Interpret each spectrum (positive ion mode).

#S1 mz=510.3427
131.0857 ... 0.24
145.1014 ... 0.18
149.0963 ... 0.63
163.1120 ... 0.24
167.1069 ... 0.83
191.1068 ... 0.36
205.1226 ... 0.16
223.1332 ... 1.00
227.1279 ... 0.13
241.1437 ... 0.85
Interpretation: C28H48NO7+; most likely C28H44O7 as [M+NH4]+. No structure assigned. RT 637 s.
Fragment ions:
- 241.1437 C13H21O4+
- 227.1279 C12H19O4+
- 223.1332 C13H19O3+
- 205.1226 C13H17O2+
- 191.1068 C12H15O2+
- 167.1069 C10H15O2+
- 163.1120 C11H15O+

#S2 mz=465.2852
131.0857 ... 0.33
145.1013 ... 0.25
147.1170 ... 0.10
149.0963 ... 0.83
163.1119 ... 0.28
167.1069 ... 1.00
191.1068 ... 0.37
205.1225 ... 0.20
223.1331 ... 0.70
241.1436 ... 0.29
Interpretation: Ion formula C26H41O7+; adduct and structure open. RT 638 s.
Fragment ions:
- 241.1436 C13H21O4+
- 223.1331 C13H19O3+
- 205.1225 C13H17O2+
- 191.1068 C12H15O2+
- 167.1069 C10H15O2+
- 163.1119 C11H15O+
- 147.1170 C11H15+

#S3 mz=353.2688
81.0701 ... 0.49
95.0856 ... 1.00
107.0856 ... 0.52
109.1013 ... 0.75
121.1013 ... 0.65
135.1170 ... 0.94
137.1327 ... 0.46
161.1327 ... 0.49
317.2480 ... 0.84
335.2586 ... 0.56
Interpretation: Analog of FA 20:3;O2; mass difference +14.0157, +CH2. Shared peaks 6, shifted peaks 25. Likely C21H36O4, observed as [M+H]+. The formula is firmer than the structure. RT 639 s.
Fragment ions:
- 317.2480 C21H33O2+
- 161.1327 C12H17+
- 137.1327 C10H17+
- 135.1170 C10H15+
- 121.1013 C9H13+
- 109.1013 C8H13+
- 107.0856 C8H11+
- 95.0856 C7H11+
- 81.0701 C6H9+

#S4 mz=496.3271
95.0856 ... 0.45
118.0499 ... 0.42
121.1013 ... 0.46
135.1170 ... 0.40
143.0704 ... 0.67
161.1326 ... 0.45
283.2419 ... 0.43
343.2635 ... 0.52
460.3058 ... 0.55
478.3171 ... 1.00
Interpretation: Ion formula C27H46NO7+; adduct and structure open. RT 644 s.
Fragment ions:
- 478.3171 C27H44NO6+
- 460.3058 C27H42NO5+
- 343.2635 C23H35O2+
- 283.2419 C21H31+
- 161.1326 C12H17+
- 143.0704 C7H11O3+
- 135.1170 C10H15+
- 121.1013 C9H13+
- 118.0499 C4H8NO3+
- 95.0856 C7H11+

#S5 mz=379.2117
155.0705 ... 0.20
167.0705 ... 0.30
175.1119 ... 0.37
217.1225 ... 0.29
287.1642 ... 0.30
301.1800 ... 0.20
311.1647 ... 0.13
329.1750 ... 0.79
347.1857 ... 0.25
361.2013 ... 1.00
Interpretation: Ion formula C21H31O6+; adduct and structure open. RT 644 s.
Fragment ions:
- 361.2013 C21H29O5+
- 347.1857 C20H27O5+
- 329.1750 C20H25O4+
- 311.1647 C20H23O3+
- 301.1800 C19H25O3+
- 287.1642 C18H23O3+
- 217.1225 C14H17O2+
- 175.1119 C12H15O+
- 167.0705 C9H11O3+
- 155.0705 C8H11O3+

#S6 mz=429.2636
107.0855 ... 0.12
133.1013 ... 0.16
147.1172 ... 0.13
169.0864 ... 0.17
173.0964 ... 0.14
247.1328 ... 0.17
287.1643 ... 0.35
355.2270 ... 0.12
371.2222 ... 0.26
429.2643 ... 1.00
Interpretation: Ion formula C26H37O5+; adduct and structure open. RT 645 s.
Fragment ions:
- 429.2643 precursor
- 371.2222 C23H31O4+
- 355.2270 C23H31O3+
- 287.1643 C18H23O3+
- 247.1328 C15H19O3+
- 173.0964 C12H13O+
- 169.0864 C9H13O3+
- 147.1172 C11H15+
- 107.0855 C8H11+

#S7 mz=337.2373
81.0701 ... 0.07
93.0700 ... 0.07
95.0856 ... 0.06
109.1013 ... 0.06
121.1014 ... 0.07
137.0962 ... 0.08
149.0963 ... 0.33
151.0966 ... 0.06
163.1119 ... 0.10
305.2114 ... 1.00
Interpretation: Ion formula C20H33O4+; adduct and structure open. RT 645 s.
Fragment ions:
- 305.2114 C19H29O3+
- 163.1119 C11H15O+
- 151.0966 C6H15O4+
- 137.0962 C9H13O+
- 121.1014 C9H13+
- 109.1013 C8H13+
- 95.0856 C7H11+
- 93.0700 C7H9+
- 81.0701 C6H9+

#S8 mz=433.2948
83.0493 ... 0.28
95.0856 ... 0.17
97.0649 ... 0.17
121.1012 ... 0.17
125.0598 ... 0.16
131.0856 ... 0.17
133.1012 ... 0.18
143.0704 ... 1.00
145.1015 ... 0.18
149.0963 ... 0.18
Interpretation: Ion formula C26H41O5+; adduct and structure open. RT 645 s.
Fragment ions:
- 143.0704 C7H11O3+
- 125.0598 C7H9O2+
- 121.1012 C9H13+
- 97.0649 C6H9O+
- 95.0856 C7H11+
- 83.0493 C5H7O+

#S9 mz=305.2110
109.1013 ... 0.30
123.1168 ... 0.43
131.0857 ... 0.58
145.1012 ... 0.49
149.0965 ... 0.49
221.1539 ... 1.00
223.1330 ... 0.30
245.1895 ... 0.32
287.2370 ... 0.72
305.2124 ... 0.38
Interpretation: Ion formula C19H29O3+; adduct and structure open. RT 646 s.
Fragment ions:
- 305.2124 precursor
- 245.1895 C17H25O+
- 223.1330 C13H19O3+
- 221.1539 C14H21O2+
- 123.1168 C9H15+
- 109.1013 C8H13+

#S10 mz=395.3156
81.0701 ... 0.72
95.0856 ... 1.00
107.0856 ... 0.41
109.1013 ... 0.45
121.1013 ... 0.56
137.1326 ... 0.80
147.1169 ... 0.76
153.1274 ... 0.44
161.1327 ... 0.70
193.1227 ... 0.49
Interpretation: C24H43O4+; most likely C24H42O4 as [M+H]+. No structure assigned. RT 647 s.
Fragment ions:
- 193.1227 C12H17O2+
- 161.1327 C12H17+
- 153.1274 C10H17O+
- 147.1169 C11H15+
- 137.1326 C10H17+
- 121.1013 C9H13+
- 109.1013 C8H13+
- 107.0856 C8H11+
- 95.0856 C7H11+
- 81.0701 C6H9+

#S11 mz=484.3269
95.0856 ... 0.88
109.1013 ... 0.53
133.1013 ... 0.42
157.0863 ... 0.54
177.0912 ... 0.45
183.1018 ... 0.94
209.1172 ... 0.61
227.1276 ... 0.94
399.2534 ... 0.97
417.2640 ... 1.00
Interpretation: C26H46NO7+; most likely C26H42O7 as [M+NH4]+. No structure assigned. RT 649 s.
Fragment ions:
- 417.2640 C25H37O5+
- 399.2534 C25H35O4+
- 227.1276 C12H19O4+
- 209.1172 C12H17O3+
- 183.1018 C10H15O3+
- 177.0912 C11H13O2+
- 157.0863 C8H13O3+
- 109.1013 C8H13+
- 95.0856 C7H11+

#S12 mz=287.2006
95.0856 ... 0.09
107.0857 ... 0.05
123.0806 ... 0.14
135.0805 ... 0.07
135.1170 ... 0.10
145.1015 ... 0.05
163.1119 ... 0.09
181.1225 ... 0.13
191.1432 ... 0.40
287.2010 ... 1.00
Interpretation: Ion formula C19H27O2+; adduct and structure open. RT 649 s.
Fragment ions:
- 287.2010 precursor
- 191.1432 C13H19O+
- 181.1225 C11H17O2+
- 163.1119 C11H15O+
- 135.1170 C10H15+
- 135.0805 C9H11O+
- 123.0806 C8H11O+
- 107.0857 C8H11+
- 95.0856 C7H11+

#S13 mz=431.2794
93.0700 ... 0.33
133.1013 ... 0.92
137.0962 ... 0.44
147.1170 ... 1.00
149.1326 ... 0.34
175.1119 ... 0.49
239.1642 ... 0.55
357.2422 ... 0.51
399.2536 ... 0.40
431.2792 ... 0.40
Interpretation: Ion formula C26H39O5+; adduct and structure open. RT 650 s.
Fragment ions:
- 431.2792 precursor
- 399.2536 C25H35O4+
- 357.2422 C23H33O3+
- 239.1642 C14H23O3+
- 175.1119 C12H15O+
- 149.1326 C11H17+
- 147.1170 C11H15+
- 137.0962 C9H13O+
- 93.0700 C7H9+

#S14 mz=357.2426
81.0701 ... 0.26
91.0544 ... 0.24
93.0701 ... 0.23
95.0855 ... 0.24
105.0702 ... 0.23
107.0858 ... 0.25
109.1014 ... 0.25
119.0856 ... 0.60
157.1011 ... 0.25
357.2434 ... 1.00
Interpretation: Ion formula C23H33O3+; adduct and structure open. RT 651 s.
Fragment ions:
- 357.2434 precursor
- 157.1011 C12H13+
- 119.0856 C9H11+
- 109.1014 C8H13+
- 107.0858 C8H11+
- 105.0702 C8H9+
- 95.0855 C7H11+
- 93.0701 C7H9+
- 91.0544 C7H7+
- 81.0701 C6H9+

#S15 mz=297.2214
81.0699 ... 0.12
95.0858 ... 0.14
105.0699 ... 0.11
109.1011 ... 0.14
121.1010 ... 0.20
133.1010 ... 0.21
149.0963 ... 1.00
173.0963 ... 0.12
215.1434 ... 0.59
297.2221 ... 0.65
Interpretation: Ion formula C21H29O+; adduct and structure open. RT 651 s.
Fragment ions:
- 297.2221 precursor
- 215.1434 C15H19O+
- 173.0963 C12H13O+
- 121.1010 C9H13+
- 109.1011 C8H13+
- 105.0699 C8H9+
- 95.0858 C7H11+
- 81.0699 C6H9+

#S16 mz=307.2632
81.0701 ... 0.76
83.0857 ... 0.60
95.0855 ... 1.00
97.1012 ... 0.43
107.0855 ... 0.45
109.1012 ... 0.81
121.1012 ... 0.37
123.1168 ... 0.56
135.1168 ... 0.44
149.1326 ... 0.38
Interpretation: Ion formula C20H35O2+; adduct and structure open. RT 651 s.
Fragment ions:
- 149.1326 C11H17+
- 135.1168 C10H15+
- 123.1168 C9H15+
- 121.1012 C9H13+
- 109.1012 C8H13+
- 107.0855 C8H11+
- 97.1012 C7H13+
- 95.0855 C7H11+
- 83.0857 C6H11+
- 81.0701 C6H9+

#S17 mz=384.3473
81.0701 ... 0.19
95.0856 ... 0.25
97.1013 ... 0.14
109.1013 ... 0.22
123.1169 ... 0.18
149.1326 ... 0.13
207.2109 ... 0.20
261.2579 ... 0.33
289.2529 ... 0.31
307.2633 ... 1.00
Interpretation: C23H46NO3+; most likely C23H42O3 as [M+NH4]+. No structure assigned. RT 652 s.
Fragment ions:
- 307.2633 C20H35O2+
- 289.2529 C20H33O+
- 207.2109 C15H27+
- 149.1326 C11H17+
- 123.1169 C9H15+
- 109.1013 C8H13+
- 97.1013 C7H13+
- 95.0856 C7H11+
- 81.0701 C6H9+

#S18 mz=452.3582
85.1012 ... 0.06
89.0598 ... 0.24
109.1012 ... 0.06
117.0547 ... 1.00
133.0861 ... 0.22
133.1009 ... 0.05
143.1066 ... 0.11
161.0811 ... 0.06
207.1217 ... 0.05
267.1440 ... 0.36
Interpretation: C23H50NO7+; most likely C23H46O7 as [M+NH4]+. No structure assigned. Likely class: Carboxylic acids and derivatives. RT 652 s.
Fragment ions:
- 267.1440 C11H23O7+
- 161.0811 C7H13O4+
- 143.1066 C8H15O2+
- 117.0547 C5H9O3+
- 109.1012 C8H13+
- 89.0598 C4H9O2+
- 85.1012 C6H13+
Ranked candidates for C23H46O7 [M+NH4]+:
- CCCCCCCCCCCCOCCOCCOCCOCCOCC(=O)OC: 18%
- none of these: 82%

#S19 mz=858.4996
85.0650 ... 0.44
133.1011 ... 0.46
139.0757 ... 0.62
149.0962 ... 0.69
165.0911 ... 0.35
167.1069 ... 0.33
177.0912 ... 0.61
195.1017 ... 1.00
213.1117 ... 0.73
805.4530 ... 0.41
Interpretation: C47H72NO13+; most likely C47H68O13 as [M+NH4]+. No structure assigned. RT 652 s.
Fragment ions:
- 805.4530 C47H65O11+
- 213.1117 C11H17O4+
- 195.1017 C11H15O3+
- 177.0912 C11H13O2+
- 167.1069 C10H15O2+
- 165.0911 C10H13O2+
- 139.0757 C8H11O2+
- 85.0650 C5H9O+

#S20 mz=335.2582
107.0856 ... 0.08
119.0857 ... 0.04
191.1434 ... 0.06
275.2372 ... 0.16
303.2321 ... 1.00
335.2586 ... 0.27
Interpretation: Ion formula C21H35O3+; adduct and structure open. RT 654 s.
Fragment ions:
- 335.2586 precursor
- 303.2321 C20H31O2+
- 275.2372 C19H31O+
- 191.1434 C13H19O+
- 119.0857 C9H11+
- 107.0856 C8H11+

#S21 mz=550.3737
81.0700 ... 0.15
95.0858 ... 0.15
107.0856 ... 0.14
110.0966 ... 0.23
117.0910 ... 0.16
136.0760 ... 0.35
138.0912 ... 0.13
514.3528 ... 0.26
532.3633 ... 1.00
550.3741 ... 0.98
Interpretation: Best ion formula, uncertain: C31H52NO7+. RT 656 s.
Fragment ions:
- 550.3741 precursor
- 532.3633 C31H50NO6+
- 514.3528 C31H48NO5+
- 138.0912 C8H12NO+
- 136.0760 C8H10NO+
- 117.0910 C6H13O2+
- 110.0966 C7H12N+
- 107.0856 C8H11+
- 95.0858 C7H11+
- 81.0700 C6H9+

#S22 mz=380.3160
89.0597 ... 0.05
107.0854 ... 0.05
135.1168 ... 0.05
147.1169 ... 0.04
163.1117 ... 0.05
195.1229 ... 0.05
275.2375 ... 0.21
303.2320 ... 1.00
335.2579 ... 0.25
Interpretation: Ion formula C23H42NO3+; adduct and structure open. RT 656 s.
Fragment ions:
- 335.2579 C21H35O3+
- 303.2320 C20H31O2+
- 275.2375 C19H31O+
- 163.1117 C11H15O+
- 147.1169 C11H15+
- 135.1168 C10H15+
- 107.0854 C8H11+

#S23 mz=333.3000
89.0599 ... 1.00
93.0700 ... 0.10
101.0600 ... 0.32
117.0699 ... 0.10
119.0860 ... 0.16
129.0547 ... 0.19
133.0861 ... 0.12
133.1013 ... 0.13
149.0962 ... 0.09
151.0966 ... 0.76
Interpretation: C19H41O4+; most likely C19H40O4 as [M+H]+. No structure assigned. Likely class: Organooxygen compounds. RT 658 s.
Fragment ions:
- 151.0966 C6H15O4+
- 119.0860 C9H11+
- 101.0600 C5H9O2+
- 93.0700 C7H9+
Ranked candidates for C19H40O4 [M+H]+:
- 2-[2-(2-tridecoxyethoxy)ethoxy]ethanol, CCCCCCCCCCCCCOCCOCCOCCO: 51%
- none of these: 49%

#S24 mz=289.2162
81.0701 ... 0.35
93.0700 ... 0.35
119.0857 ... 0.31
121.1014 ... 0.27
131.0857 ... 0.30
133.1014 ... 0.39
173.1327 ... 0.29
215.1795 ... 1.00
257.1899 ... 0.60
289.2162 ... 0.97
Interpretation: Ion formula C19H29O2+; adduct and structure open. RT 658 s.
Fragment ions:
- 289.2162 precursor
- 257.1899 C18H25O+
- 215.1795 C16H23+
- 173.1327 C13H17+
- 121.1014 C9H13+
- 119.0857 C9H11+
- 93.0700 C7H9+
- 81.0701 C6H9+

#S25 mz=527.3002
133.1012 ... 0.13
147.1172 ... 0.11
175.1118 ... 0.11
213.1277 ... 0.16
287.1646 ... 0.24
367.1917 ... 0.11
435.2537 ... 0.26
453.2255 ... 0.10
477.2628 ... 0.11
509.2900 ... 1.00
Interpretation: Ion formula C31H43O7+; adduct and structure open. RT 659 s.
Fragment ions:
- 509.2900 C31H41O6+
- 477.2628 C30H37O5+
- 435.2537 C28H35O4+
- 367.1917 C23H27O4+
- 287.1646 C18H23O3+
- 213.1277 C15H17O+
- 175.1118 C12H15O+
- 147.1172 C11H15+

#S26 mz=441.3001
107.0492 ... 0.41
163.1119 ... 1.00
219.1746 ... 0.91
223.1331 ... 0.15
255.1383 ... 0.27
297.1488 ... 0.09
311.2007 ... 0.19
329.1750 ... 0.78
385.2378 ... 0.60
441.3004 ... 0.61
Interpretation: Ion formula C28H41O4+; adduct and structure open. RT 660 s.
Fragment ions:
- 441.3004 precursor
- 385.2378 C24H33O4+
- 329.1750 C20H25O4+
- 311.2007 C21H27O2+
- 297.1488 C19H21O3+
- 255.1383 C17H19O2+
- 223.1331 C13H19O3+
- 219.1746 C15H23O+
- 163.1119 C11H15O+
- 107.0492 C7H7O+

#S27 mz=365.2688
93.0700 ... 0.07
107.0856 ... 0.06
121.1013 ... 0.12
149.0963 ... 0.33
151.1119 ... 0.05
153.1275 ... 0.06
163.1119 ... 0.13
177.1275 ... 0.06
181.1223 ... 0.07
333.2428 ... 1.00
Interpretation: Ion formula C22H37O4+; adduct and structure open. RT 661 s.
Fragment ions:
- 333.2428 C21H33O3+
- 181.1223 C11H17O2+
- 177.1275 C12H17O+
- 163.1119 C11H15O+
- 153.1275 C10H17O+
- 151.1119 C10H15O+
- 121.1013 C9H13+
- 107.0856 C8H11+
- 93.0700 C7H9+

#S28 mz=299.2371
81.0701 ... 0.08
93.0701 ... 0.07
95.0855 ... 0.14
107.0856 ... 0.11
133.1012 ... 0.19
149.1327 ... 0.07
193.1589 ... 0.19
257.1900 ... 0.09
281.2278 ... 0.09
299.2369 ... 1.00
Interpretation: Ion formula C21H31O+; adduct and structure open. RT 661 s.
Fragment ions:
- 299.2369 precursor
- 257.1900 C18H25O+
- 193.1589 C13H21O+
- 149.1327 C11H17+
- 107.0856 C8H11+
- 95.0855 C7H11+
- 93.0701 C7H9+
- 81.0701 C6H9+

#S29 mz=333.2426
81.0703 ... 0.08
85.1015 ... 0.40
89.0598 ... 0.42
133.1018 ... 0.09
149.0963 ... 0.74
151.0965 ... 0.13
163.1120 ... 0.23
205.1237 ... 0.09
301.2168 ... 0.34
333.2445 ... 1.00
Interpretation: Ion formula C21H33O3+; adduct and structure open. RT 662 s.
Fragment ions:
- 333.2445 precursor
- 301.2168 C20H29O2+
- 163.1120 C11H15O+
- 85.1015 C6H13+
- 81.0703 C6H9+

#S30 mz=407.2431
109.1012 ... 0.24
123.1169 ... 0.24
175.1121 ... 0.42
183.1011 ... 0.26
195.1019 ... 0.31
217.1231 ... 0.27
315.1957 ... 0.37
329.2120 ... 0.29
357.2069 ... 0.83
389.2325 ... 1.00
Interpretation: Ion formula C23H35O6+; adduct and structure open. RT 662 s.
Fragment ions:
- 389.2325 C23H33O5+
- 357.2069 C22H29O4+
- 329.2120 C21H29O3+
- 315.1957 C20H27O3+
- 217.1231 C14H17O2+
- 195.1019 C11H15O3+
- 183.1011 C10H15O3+
- 175.1121 C12H15O+
- 123.1169 C9H15+
- 109.1012 C8H13+

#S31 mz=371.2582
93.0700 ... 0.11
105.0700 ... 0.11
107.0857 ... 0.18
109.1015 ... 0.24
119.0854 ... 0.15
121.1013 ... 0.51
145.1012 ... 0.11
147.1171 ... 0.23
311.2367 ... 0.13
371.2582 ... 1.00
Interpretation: Ion formula C24H35O3+; adduct and structure open. RT 663 s.
Fragment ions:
- 371.2582 precursor
- 311.2367 C22H31O+
- 147.1171 C11H15+
- 121.1013 C9H13+
- 119.0854 C9H11+
- 109.1015 C8H13+
- 107.0857 C8H11+
- 105.0700 C8H9+
- 93.0700 C7H9+

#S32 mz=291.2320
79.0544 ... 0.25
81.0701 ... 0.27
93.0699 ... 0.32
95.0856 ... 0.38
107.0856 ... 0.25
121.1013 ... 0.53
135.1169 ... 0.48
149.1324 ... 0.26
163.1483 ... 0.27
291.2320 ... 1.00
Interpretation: Ion formula C19H31O2+; adduct and structure open. RT 666 s.
Fragment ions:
- 291.2320 precursor
- 163.1483 C12H19+
- 149.1324 C11H17+
- 135.1169 C10H15+
- 121.1013 C9H13+
- 107.0856 C8H11+
- 95.0856 C7H11+
- 93.0699 C7H9+
- 81.0701 C6H9+
- 79.0544 C6H7+

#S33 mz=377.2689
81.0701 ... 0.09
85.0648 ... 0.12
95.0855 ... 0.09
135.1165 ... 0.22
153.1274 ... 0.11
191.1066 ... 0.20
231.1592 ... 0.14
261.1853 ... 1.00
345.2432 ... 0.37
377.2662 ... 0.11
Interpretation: Ion formula C23H37O4+; adduct and structure open. RT 669 s.
Fragment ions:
- 377.2662 precursor
- 345.2432 C22H33O3+
- 261.1853 C17H25O2+
- 231.1592 C12H23O4+
- 191.1066 C12H15O2+
- 153.1274 C10H17O+
- 135.1165 C10H15+
- 95.0855 C7H11+
- 85.0648 C5H9O+
- 81.0701 C6H9+

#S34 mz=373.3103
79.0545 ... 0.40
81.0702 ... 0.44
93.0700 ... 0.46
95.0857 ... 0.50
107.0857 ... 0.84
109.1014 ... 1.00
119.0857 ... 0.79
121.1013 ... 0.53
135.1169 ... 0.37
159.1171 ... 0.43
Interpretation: Ion formula C25H41O2+; adduct and structure open. RT 669 s.
Fragment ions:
- 159.1171 C12H15+
- 135.1169 C10H15+
- 121.1013 C9H13+
- 119.0857 C9H11+
- 109.1014 C8H13+
- 107.0857 C8H11+
- 95.0857 C7H11+
- 93.0700 C7H9+
- 81.0702 C6H9+
- 79.0545 C6H7+

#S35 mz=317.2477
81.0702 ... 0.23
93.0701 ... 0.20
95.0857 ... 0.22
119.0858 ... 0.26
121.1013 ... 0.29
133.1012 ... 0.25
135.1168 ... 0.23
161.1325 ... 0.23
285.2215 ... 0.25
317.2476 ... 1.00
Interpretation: Level 3: related to FA 20:5, with +CH2 (+14.0157 Da). (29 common, 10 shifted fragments) Ion C21H33O2+, neutral C21H32O2. Reads as one more CH2 (methylated form or homolog). The link is tentative. RT 669 s.
Fragment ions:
- 317.2476 precursor
- 285.2215 C20H29O+
- 161.1325 C12H17+
- 135.1168 C10H15+
- 121.1013 C9H13+
- 119.0858 C9H11+
- 95.0857 C7H11+
- 93.0701 C7H9+
- 81.0702 C6H9+

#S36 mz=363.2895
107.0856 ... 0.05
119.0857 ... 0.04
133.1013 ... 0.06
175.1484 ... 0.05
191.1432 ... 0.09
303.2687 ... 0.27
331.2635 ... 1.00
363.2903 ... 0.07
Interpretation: Ion formula C23H39O3+; adduct and structure open. RT 672 s.
Fragment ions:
- 363.2903 precursor
- 331.2635 C22H35O2+
- 303.2687 C21H35O+
- 191.1432 C13H19O+
- 175.1484 C13H19+
- 119.0857 C9H11+
- 107.0856 C8H11+

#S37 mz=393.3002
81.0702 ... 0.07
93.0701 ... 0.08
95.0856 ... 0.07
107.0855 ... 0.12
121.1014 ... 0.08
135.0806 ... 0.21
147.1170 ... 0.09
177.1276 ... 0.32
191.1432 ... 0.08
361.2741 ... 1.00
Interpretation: Ion formula C24H41O4+; adduct and structure open. RT 676 s.
Fragment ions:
- 361.2741 C23H37O3+
- 191.1432 C13H19O+
- 177.1276 C12H17O+
- 147.1170 C11H15+
- 135.0806 C9H11O+
- 121.1014 C9H13+
- 107.0855 C8H11+
- 95.0856 C7H11+
- 93.0701 C7H9+
- 81.0702 C6H9+

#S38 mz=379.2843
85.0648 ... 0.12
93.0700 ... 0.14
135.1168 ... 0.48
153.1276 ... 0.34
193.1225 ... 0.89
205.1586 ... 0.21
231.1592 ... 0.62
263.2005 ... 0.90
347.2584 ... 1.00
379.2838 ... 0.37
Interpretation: Ion formula C23H39O4+; adduct and structure open. RT 684 s.
Fragment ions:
- 379.2838 precursor
- 347.2584 C22H35O3+
- 263.2005 C17H27O2+
- 231.1592 C12H23O4+
- 205.1586 C14H21O+
- 193.1225 C12H17O2+
- 153.1276 C10H17O+
- 135.1168 C10H15+
- 93.0700 C7H9+
- 85.0648 C5H9O+

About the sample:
Source given for the study: Ocean Environmental Samples
Instrument: Q Exactive
Setting: ocean, CCE P2107 cruise
Method: Q Exactive
Data set: 220420 CCEP2107JA EnvMetabOrbi
